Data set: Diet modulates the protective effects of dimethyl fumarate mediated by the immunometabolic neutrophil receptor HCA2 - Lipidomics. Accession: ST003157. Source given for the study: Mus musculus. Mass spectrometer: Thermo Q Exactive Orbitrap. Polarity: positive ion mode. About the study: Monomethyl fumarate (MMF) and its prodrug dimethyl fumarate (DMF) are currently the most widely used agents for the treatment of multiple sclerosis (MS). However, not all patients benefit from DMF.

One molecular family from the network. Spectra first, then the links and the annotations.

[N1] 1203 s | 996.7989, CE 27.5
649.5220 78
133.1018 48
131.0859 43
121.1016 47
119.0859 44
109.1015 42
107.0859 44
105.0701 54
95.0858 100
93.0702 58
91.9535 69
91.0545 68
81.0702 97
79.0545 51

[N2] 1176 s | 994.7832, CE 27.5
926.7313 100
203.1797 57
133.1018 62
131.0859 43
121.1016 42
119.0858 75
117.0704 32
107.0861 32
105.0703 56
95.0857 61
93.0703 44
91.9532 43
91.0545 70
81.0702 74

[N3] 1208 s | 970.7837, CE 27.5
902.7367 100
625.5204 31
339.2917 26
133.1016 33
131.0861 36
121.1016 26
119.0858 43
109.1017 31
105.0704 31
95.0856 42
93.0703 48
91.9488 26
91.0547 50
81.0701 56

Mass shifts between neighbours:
N1 = N2 +H2 (2.0157)
N1 = N3 +C2H2 (26.0152)

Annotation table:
N1: Main product ions: 649.5220 C43H69O4+, 95.0858 C7H11+, 81.0702 C6H9+. Tentative composition C65H106NO6+.
N2: The ion is C65H104NO6+. Likely class: Glycerolipids.
N3: Fragment formulas: 902.7367 C62H96NO3+, 93.0703 C7H9+, 91.0547 C7H7+, 81.0701 C6H9+. The ion is C63H104NO6+. Likely class: Glycerolipids.
